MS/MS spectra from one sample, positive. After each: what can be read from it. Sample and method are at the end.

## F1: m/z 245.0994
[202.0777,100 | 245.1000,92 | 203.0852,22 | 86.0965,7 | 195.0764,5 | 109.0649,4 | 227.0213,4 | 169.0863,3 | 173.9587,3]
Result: No confident match or formula. Eluted at 102 s.

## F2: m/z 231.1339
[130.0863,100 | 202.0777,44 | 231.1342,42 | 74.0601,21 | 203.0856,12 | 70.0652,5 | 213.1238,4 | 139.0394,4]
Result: Ion C10H19N2O4+, likely [M+H]+ of C10H18N2O4; structure open. Likely class: Carboxylic acids and derivatives. (p = 0.96). Eluted at 106 s.
Peaks:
  70.0652 C4H8N+
  74.0601 C3H8NO+
  130.0863 C6H12NO2+
  213.1238 C10H17N2O3+
  231.1342 C10H19N2O4+ (precursor)
Candidates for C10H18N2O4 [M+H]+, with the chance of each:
  0.08 COC(=O)C1CCCN1C(=O)C(N)C(C)O (in silico)
  0.04 CC(O)C(N)C(=O)N1CCCCC1C(=O)O
  0.88 other

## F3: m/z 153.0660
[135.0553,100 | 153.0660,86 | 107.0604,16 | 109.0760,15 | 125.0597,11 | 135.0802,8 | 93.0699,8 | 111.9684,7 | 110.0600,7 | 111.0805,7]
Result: The ion is C7H9N2O2+. (p = 1.00). Eluted at 106 s.
Peaks:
  107.0604 C6H7N2+
  109.0760 C6H9N2+
  110.0600 C6H8NO+
  135.0553 C7H7N2O+
  153.0660 C7H9N2O2+ (precursor)

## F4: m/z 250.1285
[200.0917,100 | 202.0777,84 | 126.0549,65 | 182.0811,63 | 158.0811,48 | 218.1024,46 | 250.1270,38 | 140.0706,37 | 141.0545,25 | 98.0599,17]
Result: Ion C10H20NO6+, likely [M+H]+ of C10H19NO6; structure open. Likely class: Organooxygen compounds. (p = 0.97). Eluted at 108 s.
Peaks:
  98.0599 C5H8NO+
  126.0549 C6H8NO2+
  140.0706 C7H10NO2+
  141.0545 C7H9O3+
  158.0811 C7H12NO3+
  182.0811 C9H12NO3+
  200.0917 C9H14NO4+
  218.1024 C9H16NO5+
  250.1270 C10H20NO6+ (precursor)
Candidates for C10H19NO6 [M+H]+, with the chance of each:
  0.08 COCC1OC(OC)C(NC(C)=O)C(O)C1O
  0.07 COC1OC(CO)C(OC)C(O)C1NC(C)=O
  0.85 other

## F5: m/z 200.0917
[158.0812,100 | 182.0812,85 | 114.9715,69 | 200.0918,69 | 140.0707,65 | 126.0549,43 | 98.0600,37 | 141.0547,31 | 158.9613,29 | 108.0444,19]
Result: The ion is C9H14NO4+. (p = 1.00) Co-elutes with F4, which gives this ion as a fragment: possibly formed in the source. Eluted at 108 s.
Peaks:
  98.0600 C5H8NO+
  108.0444 C6H6NO+
  126.0549 C6H8NO2+
  140.0707 C7H10NO2+
  141.0547 C7H9O3+
  158.0812 C7H12NO3+
  182.0812 C9H12NO3+
  200.0918 C9H14NO4+ (precursor)

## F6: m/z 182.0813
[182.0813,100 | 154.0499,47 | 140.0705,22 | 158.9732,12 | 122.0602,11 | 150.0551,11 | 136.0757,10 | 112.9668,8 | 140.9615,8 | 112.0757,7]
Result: Ion C9H12NO3+, likely [M+H]+ of C9H11NO3; structure open. (p = 0.90). Eluted at 109 s.
Peaks:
  112.0757 C6H10NO+
  122.0602 C7H8NO+
  136.0757 C8H10NO+
  140.0705 C7H10NO2+
  150.0551 C8H8NO2+
  154.0499 C7H8NO3+
  182.0813 C9H12NO3+ (precursor)

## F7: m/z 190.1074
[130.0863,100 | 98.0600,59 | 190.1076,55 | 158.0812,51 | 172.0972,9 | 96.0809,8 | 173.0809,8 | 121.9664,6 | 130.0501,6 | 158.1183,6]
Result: The ion is C8H16NO4+. Likely class: Carboxylic acids and derivatives. (p = 0.99). Eluted at 110 s.
Peaks:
  96.0809 C6H10N+
  98.0600 C5H8NO+
  130.0501 C5H8NO3+
  130.0863 C6H12NO2+
  158.0812 C7H12NO3+
  172.0972 C8H14NO3+
  173.0809 C8H13O4+
  190.1076 C8H16NO4+ (precursor)

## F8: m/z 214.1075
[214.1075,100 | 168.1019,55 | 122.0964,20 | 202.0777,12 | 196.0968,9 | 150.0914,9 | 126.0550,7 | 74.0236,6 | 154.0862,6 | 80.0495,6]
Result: Putatively kainic acid (C10H15NO4, [M+H]+): C=C(C)C1CNC(C(=O)O)C1CC(=O)O. Class: Carboxylic acids and derivatives. Eluted at 112 s.
Peaks:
  74.0236 C2H4NO2+
  80.0495 C5H6N+
  122.0964 C8H12N+
  126.0550 C6H8NO2+
  150.0914 C9H12NO+
  154.0862 C8H12NO2+ (*C1C(C(=C)C)CNC1C(=O)O)
  168.1019 C9H14NO2+
  196.0968 C10H14NO3+
  214.1075 C10H16NO4+ (precursor)

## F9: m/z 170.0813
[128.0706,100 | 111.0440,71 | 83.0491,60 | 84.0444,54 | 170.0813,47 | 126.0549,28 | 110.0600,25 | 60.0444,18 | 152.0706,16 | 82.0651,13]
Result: Level 3: related to the [M+H]+ ion of 2-Acetamidophenol, CC(=O)Nc1ccccc1O, with +H2O (+18.0106 Da). That gives C8H12NO3+. The formula is firmer than the structure. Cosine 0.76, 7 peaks. Eluted at 112 s.
Peaks:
  82.0651 C5H8N+
  83.0491 C5H7O+
  110.0600 C6H8NO+
  111.0440 C6H7O2+
  128.0706 C6H10NO2+
  152.0706 C8H10NO2+
  170.0813 C8H12NO3+ (precursor)

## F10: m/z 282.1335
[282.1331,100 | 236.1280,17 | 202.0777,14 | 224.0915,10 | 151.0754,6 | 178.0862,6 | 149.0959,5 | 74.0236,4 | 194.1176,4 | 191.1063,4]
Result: Ion C14H20NO5+, likely [M+H]+ of C14H19NO5; structure open. Likely class: Carboxylic acids and derivatives. (p = 0.97). Eluted at 115 s.
Peaks:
  74.0236 C2H4NO2+
  149.0959 C10H13O+
  151.0754 C9H11O2+
  178.0862 C10H12NO2+
  191.1063 C12H15O2+
  194.1176 C11H16NO2+
  224.0915 C11H14NO4+
  236.1280 C13H18NO3+
  282.1331 C14H20NO5+ (precursor)

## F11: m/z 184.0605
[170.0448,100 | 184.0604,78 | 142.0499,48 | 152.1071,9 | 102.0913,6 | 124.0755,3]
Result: Ion C8H10NO4+, likely [M+H]+ of C8H9NO4; structure open. Likely class: Pyridines and derivatives. (p = 0.98). Eluted at 118 s.
Peaks:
  142.0499 C6H8NO3+
  170.0448 C7H8NO4+
  184.0604 C8H10NO4+ (precursor)
Candidates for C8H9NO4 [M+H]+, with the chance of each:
  0.16 methyl 5-(dihydroxymethyl)pyridine-2-carboxylate, COC(=O)c1ccc(C(O)O)cn1
  0.84 other

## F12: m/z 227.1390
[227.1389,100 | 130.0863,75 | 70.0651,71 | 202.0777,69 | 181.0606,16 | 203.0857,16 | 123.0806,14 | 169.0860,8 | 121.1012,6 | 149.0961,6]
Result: Ion C11H19N2O3+, likely [M+H]+ of C11H18N2O3; structure open. (p = 0.98). Eluted at 119 s.
Peaks:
  70.0651 C4H8N+
  121.1012 C9H13+
  130.0863 C6H12NO2+
  149.0961 C10H13O+
  169.0860 C9H13O3+
  227.1389 C11H19N2O3+ (precursor)

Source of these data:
Listed for the study as a whole: Synechococcus, environmental samples
Mass spectrometer: Orbitrap Exploris 480
Material: marine DOM extract only
Method: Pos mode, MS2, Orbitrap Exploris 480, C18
Study: DOM Interlab Ring Trial LCMS - Lab 26
Tags: LCMS, DOM, Algal, Interlab
Accession: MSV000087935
